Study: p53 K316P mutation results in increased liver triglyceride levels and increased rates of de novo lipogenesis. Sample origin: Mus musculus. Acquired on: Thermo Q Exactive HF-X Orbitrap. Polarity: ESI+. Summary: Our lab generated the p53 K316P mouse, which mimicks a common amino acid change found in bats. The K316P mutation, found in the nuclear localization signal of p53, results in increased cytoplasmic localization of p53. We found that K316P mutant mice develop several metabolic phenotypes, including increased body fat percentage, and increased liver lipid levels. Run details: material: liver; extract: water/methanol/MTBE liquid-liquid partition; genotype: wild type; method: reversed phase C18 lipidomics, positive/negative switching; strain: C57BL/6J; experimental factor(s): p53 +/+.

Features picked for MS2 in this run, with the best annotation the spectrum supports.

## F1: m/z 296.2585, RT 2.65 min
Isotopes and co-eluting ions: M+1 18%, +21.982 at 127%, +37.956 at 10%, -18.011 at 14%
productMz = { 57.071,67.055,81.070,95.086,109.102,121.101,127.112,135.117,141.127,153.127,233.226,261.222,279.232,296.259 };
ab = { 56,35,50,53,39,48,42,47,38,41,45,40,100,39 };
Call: The ion is C18H34NO2+. Confidence 1.00.
Peak assignments: 296.259 C18H34NO2+ precursor; 279.232 C18H31O2+; 261.222 C18H29O+; 153.127 C10H17O+; 141.127 C9H17O+; 135.117 C10H15+; 127.112 C8H15O+; 121.101 C9H13+; 109.102 C8H13+; 95.086 C7H11+; 81.070 C6H9+; 67.055 C5H7+; 57.071 C4H9+

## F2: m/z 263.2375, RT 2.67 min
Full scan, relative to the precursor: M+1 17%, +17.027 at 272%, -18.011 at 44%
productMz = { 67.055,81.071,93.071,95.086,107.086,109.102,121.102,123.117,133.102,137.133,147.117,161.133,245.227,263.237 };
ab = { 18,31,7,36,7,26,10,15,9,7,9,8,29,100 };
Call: The ion is C18H31O+. Likely class: Fatty Acyls. Confidence 1.00.
Peak assignments: 263.237 C18H31O+ precursor; 245.227 C18H29+; 161.133 C12H17+; 147.117 C11H15+; 137.133 C10H17+; 133.102 C10H13+; 123.117 C9H15+; 121.102 C9H13+; 109.102 C8H13+; 107.086 C8H11+; 95.086 C7H11+; 93.071 C7H9+; 81.071 C6H9+; 67.055 C5H7+

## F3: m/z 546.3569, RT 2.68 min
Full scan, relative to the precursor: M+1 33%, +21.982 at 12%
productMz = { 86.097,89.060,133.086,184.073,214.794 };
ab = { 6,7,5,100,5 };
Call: [M+H]+ of LPC 20:3, C28H52NO7P (rule-based lipid annotation).
Peak assignments: 184.073 C5H15NO4P+; 86.097 C5H12N+

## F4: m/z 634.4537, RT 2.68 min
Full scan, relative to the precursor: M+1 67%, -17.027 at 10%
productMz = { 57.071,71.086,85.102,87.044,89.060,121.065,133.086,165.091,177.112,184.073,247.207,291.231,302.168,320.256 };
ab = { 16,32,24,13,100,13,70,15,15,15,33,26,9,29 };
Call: [M+NH4]+ of C33H60O10. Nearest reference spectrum Nonoxynol-9, C(COCCOCCOCCOCCOCCOCCO)OCCOCCOc1ccc(CCCCCCCCC)cc1; the fit is partial, so an isomer is as likely. Class: Benzenoids / Phenol ethers.
Peak assignments: 247.207 C17H27O+; 165.091 C10H13O2+; 133.086 C6H13O3+; 121.065 C8H9O+; 89.060 C4H9O2+; 87.044 C4H7O2+; 85.102 C6H13+; 71.086 C5H11+; 57.071 C4H9+

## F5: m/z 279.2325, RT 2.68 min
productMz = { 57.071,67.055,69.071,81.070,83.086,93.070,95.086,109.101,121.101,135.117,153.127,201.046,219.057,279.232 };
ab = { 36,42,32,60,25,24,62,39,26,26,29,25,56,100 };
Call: The ion is C18H31O2+. Confidence 1.00.
Peak assignments: 279.232 C18H31O2+ precursor; 153.127 C10H17O+; 135.117 C10H15+; 121.101 C9H13+; 109.101 C8H13+; 95.086 C7H11+; 93.070 C7H9+; 83.086 C6H11+; 81.070 C6H9+; 69.071 C5H9+; 67.055 C5H7+; 57.071 C4H9+

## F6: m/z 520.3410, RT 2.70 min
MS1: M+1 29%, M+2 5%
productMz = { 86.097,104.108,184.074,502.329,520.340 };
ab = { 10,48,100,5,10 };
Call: LPC 18:2, C26H50NO7P, [M+H]+; lysophosphatidylcholine by its class-specific fragments. The chain is known only by its carbons and double bonds.
Peak assignments: 520.340 C26H51NO7P+ precursor; 502.329 C26H49NO6P+; 184.074 C5H15NO4P+; 104.108 C5H14NO+; 86.097 C5H12N+

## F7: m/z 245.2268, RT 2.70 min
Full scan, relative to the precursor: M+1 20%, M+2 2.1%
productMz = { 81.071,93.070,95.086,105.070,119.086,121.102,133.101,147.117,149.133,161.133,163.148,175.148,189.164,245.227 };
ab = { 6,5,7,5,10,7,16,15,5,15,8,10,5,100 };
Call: The ion is C18H29+. Confidence 1.00.
Peak assignments: 245.227 C18H29+ precursor; 189.164 C14H21+; 175.148 C13H19+; 163.148 C12H19+; 161.133 C12H17+; 149.133 C11H17+; 147.117 C11H15+; 133.101 C10H13+; 121.102 C9H13+; 119.086 C9H11+; 105.070 C8H9+; 95.086 C7H11+; 93.070 C7H9+; 81.071 C6H9+

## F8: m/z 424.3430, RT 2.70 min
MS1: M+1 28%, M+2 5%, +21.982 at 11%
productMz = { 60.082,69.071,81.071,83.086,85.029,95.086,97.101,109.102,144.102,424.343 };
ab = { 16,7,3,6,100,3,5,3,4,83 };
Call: The ion is C25H46NO4+. Likely class: Fatty Acyls. Confidence 1.00.
Peak assignments: 424.343 C25H46NO4+ precursor; 97.101 C7H13+; 85.029 C4H5O2+; 83.086 C6H11+; 69.071 C5H9+; 60.082 C3H10N+

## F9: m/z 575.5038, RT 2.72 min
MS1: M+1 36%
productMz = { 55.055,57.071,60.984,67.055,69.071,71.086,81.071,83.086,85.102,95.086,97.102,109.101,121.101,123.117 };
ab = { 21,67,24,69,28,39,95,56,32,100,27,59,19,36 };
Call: The ion is C37H67O4+. Likely class: Glycerolipids. Confidence 1.00.
Peak assignments: 123.117 C9H15+; 121.101 C9H13+; 109.101 C8H13+; 97.102 C7H13+; 95.086 C7H11+; 85.102 C6H13+; 83.086 C6H11+; 81.071 C6H9+; 71.086 C5H11+; 69.071 C5H9+; 67.055 C5H7+; 57.071 C4H9+; 55.055 C4H7+

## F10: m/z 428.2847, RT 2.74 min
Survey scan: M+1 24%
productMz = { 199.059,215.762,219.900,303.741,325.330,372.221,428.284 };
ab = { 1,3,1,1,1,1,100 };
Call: No confident match or formula.

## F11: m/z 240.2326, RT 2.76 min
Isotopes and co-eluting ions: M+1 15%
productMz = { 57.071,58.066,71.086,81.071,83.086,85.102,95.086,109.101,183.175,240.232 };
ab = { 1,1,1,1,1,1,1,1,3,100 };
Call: The ion is C15H30NO+. Confidence 1.00.
Peak assignments: 240.232 C15H30NO+ precursor; 183.175 C12H23O+; 109.101 C8H13+; 95.086 C7H11+; 85.102 C6H13+; 83.086 C6H11+; 81.071 C6H9+; 71.086 C5H11+; 58.066 C3H8N+; 57.071 C4H9+

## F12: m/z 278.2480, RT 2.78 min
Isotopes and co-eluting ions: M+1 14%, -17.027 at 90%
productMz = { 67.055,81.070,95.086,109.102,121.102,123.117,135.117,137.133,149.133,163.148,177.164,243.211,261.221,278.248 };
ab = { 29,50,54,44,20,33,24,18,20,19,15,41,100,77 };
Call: The ion is C18H32NO+. Confidence 0.96.
Peak assignments: 278.248 C18H32NO+ precursor; 261.221 C18H29O+; 243.211 C18H27+; 177.164 C13H21+; 163.148 C12H19+; 149.133 C11H17+; 137.133 C10H17+; 135.117 C10H15+; 123.117 C9H15+; 121.102 C9H13+; 109.102 C8H13+; 95.086 C7H11+; 81.070 C6H9+; 67.055 C5H7+

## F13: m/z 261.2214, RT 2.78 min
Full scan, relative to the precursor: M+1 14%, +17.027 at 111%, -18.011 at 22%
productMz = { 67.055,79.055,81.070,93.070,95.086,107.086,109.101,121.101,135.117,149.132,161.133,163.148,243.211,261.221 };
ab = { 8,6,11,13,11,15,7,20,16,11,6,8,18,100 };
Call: The ion is C18H29O+. Confidence 1.00.
Peak assignments: 261.221 C18H29O+ precursor; 243.211 C18H27+; 163.148 C12H19+; 161.133 C12H17+; 149.132 C11H17+; 135.117 C10H15+; 121.101 C9H13+; 109.101 C8H13+; 107.086 C8H11+; 95.086 C7H11+; 93.070 C7H9+; 81.070 C6H9+; 79.055 C6H7+; 67.055 C5H7+

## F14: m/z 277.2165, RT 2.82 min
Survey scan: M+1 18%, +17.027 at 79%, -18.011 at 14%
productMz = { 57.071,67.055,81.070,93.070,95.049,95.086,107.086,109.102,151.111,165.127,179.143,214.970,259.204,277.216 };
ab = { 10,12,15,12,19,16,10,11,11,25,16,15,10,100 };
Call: The ion is C18H29O2+. Confidence 1.00.
Peak assignments: 277.216 C18H29O2+ precursor; 179.143 C12H19O+; 165.127 C11H17O+; 151.111 C10H15O+; 109.102 C8H13+; 107.086 C8H11+; 95.086 C7H11+; 95.049 C6H7O+; 93.070 C7H9+; 81.070 C6H9+; 67.055 C5H7+; 57.071 C4H9+

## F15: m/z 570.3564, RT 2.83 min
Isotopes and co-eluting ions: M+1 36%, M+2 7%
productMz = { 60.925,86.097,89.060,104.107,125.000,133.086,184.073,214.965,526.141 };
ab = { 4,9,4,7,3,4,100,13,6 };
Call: Level 3: LPC 22:5 | C30H52NO7P | [M+H]+.
Peak assignments: 184.073 C5H15NO4P+; 104.107 C5H14NO+; 86.097 C5H12N+

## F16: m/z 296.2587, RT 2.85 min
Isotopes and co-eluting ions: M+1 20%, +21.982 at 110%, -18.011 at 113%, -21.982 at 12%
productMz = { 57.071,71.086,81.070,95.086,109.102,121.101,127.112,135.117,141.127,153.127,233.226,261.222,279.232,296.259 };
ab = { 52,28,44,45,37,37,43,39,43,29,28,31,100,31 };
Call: The ion is C18H34NO2+. Confidence 1.00.
Peak assignments: 296.259 C18H34NO2+ precursor; 279.232 C18H31O2+; 261.222 C18H29O+; 233.226 C17H29+; 153.127 C10H17O+; 141.127 C9H17O+; 135.117 C10H15+; 127.112 C8H15O+; 121.101 C9H13+; 109.102 C8H13+; 95.086 C7H11+; 81.070 C6H9+; 71.086 C5H11+; 57.071 C4H9+

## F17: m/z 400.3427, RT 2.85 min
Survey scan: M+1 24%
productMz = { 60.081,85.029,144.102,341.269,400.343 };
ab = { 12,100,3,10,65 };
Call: The ion is C23H46NO4+. Confidence 1.00.
Peak assignments: 400.343 C23H46NO4+ precursor; 341.269 C20H37O4+; 85.029 C4H5O2+; 60.081 C3H10N+

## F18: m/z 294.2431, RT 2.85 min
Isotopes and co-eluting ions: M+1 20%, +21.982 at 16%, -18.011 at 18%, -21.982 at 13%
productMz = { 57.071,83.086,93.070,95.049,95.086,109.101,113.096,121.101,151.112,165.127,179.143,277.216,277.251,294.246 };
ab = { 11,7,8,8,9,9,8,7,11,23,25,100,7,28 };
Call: The ion is C18H32NO2+. Confidence 1.00.
Peak assignments: 294.246 C18H32NO2+ precursor; 277.216 C18H29O2+; 179.143 C12H19O+; 165.127 C11H17O+; 151.112 C10H15O+; 121.101 C9H13+; 113.096 C7H13O+; 109.101 C8H13+; 95.086 C7H11+; 95.049 C6H7O+; 93.070 C7H9+; 83.086 C6H11+; 57.071 C4H9+

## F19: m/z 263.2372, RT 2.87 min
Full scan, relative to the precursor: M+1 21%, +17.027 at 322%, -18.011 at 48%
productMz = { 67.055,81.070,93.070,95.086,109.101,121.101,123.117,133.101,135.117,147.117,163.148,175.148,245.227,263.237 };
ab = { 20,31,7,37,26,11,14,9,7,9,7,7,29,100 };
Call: The ion is C18H31O+. Likely class: Fatty Acyls. Confidence 1.00.
Peak assignments: 263.237 C18H31O+ precursor; 245.227 C18H29+; 175.148 C13H19+; 163.148 C12H19+; 147.117 C11H15+; 135.117 C10H15+; 133.101 C10H13+; 123.117 C9H15+; 121.101 C9H13+; 109.101 C8H13+; 95.086 C7H11+; 93.070 C7H9+; 81.070 C6H9+; 67.055 C5H7+

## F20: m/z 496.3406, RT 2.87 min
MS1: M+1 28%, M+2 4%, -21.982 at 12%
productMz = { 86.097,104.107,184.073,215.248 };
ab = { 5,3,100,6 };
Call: lysophosphatidylcholine; LPC 16:0; C24H50NO7P; [M+H]+.
Peak assignments: 184.073 C5H15NO4P+; 86.097 C5H12N+

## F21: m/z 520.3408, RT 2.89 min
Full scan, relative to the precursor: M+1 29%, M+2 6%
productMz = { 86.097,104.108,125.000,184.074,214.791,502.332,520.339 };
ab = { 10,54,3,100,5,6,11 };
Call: LPC 18:2, C26H50NO7P, [M+H]+; lysophosphatidylcholine by its class-specific fragments.
Peak assignments: 520.339 C26H51NO7P+ precursor; 502.332 C26H49NO6P+; 184.074 C5H15NO4P+; 104.108 C5H14NO+; 86.097 C5H12N+

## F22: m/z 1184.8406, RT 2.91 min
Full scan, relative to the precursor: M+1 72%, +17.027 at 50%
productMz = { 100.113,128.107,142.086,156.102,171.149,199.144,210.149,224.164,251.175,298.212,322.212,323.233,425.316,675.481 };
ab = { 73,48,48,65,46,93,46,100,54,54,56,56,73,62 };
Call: The ion is C62H110N11O11+. Confidence 0.92.
Peak assignments: 323.233 C18H31N2O3+; 322.212 C13H24N9O+; 298.212 C11H24N9O+; 251.175 C12H21N5O+•; 210.149 C12H20NO2+; 199.144 C10H19N2O2+; 171.149 C9H19N2O+; 156.102 C8H14NO2+; 142.086 C7H12NO2+; 128.107 C7H14NO+; 100.113 C6H14N+

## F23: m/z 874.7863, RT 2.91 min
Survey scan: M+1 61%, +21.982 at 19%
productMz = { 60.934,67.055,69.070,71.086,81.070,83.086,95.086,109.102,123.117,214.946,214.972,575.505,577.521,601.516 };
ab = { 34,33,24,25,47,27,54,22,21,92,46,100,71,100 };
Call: Ion formula probably C55H104NO6+.
Peak assignments: 577.521 C37H69O4+; 575.505 C37H67O4+; 123.117 C9H15+; 109.102 C8H13+; 95.086 C7H11+; 83.086 C6H11+; 81.070 C6H9+; 71.086 C5H11+; 69.070 C5H9+; 67.055 C5H7+

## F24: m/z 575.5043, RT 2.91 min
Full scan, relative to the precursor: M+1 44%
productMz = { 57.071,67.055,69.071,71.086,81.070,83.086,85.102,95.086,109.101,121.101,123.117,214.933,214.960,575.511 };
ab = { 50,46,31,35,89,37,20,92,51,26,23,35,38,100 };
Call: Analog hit: DG 34:1 | [M+H-H2O]+ | delta -2.0157 | -H2. (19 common, 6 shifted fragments) That gives C37H67O4+. The scaffold is a hypothesis. May be an in-source fragment of F23.
Peak assignments: 575.511 C37H67O4+ precursor; 123.117 C9H15+; 121.101 C9H13+; 109.101 C8H13+; 95.086 C7H11+; 85.102 C6H13+; 83.086 C6H11+; 81.070 C6H9+; 71.086 C5H11+; 69.071 C5H9+; 67.055 C5H7+; 57.071 C4H9+

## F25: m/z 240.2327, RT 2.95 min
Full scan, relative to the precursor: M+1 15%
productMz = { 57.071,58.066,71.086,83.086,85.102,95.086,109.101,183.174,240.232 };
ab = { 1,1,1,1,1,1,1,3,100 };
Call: The ion is C15H30NO+. Confidence 1.00.
Peak assignments: 240.232 C15H30NO+ precursor; 183.174 C12H23O+; 109.101 C8H13+; 95.086 C7H11+; 85.102 C6H13+; 83.086 C6H11+; 71.086 C5H11+; 58.066 C3H8N+; 57.071 C4H9+

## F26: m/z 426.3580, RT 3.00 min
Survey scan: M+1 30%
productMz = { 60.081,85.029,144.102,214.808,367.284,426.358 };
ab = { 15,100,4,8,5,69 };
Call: The ion is C25H48NO4+. Likely class: Fatty Acyls. Confidence 1.00.
Peak assignments: 426.358 C25H48NO4+ precursor; 144.102 C7H14NO2+; 85.029 C4H5O2+; 60.081 C3H10N+

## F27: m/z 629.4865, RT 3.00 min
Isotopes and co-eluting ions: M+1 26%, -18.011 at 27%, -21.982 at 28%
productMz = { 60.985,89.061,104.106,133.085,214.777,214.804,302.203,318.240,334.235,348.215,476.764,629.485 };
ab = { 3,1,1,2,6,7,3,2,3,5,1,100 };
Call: No annotation.

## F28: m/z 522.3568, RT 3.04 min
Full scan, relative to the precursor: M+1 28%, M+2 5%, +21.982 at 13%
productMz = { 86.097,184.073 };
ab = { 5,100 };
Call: Level 3: LPC 18:1 | C26H52NO7P | [M+H]+.
Peak assignments: 184.073 C5H15NO4P+; 86.097 C5H12N+

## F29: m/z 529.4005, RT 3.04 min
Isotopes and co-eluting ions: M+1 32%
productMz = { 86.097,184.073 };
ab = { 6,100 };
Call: No annotation.

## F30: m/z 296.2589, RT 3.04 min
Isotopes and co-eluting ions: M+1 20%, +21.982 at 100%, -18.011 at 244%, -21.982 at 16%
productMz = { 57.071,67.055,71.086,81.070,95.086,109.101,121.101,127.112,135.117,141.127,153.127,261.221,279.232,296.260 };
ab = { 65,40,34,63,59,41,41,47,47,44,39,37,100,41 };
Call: The ion is C18H34NO2+. Confidence 1.00.
Peak assignments: 296.260 C18H34NO2+ precursor; 279.232 C18H31O2+; 153.127 C10H17O+; 141.127 C9H17O+; 135.117 C10H15+; 127.112 C8H15O+; 121.101 C9H13+; 109.101 C8H13+; 95.086 C7H11+; 81.070 C6H9+; 71.086 C5H11+; 67.055 C5H7+; 57.071 C4H9+

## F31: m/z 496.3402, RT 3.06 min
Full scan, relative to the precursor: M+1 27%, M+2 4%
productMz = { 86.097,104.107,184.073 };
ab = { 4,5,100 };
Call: lysophosphatidylcholine; LPC 16:0; C24H50NO7P; [M+H]+.
Peak assignments: 184.073 C5H15NO4P+; 104.107 C5H14NO+; 86.097 C5H12N+

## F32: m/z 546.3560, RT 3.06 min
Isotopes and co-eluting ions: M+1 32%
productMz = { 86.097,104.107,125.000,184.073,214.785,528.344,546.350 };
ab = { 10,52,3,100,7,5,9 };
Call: Level 3: LPC 20:3 | C28H52NO7P | [M+H]+.
Peak assignments: 528.344 C28H51NO6P+; 184.073 C5H15NO4P+; 104.107 C5H14NO+; 86.097 C5H12N+

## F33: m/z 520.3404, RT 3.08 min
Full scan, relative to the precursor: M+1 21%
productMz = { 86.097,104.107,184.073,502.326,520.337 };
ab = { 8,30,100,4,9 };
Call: Fragments are those of a lysophosphatidylcholine. Mass fits LPC 18:2, C26H50NO7P, as [M+H]+.
Peak assignments: 520.337 C26H51NO7P+ precursor; 184.073 C5H15NO4P+; 104.107 C5H14NO+; 86.097 C5H12N+
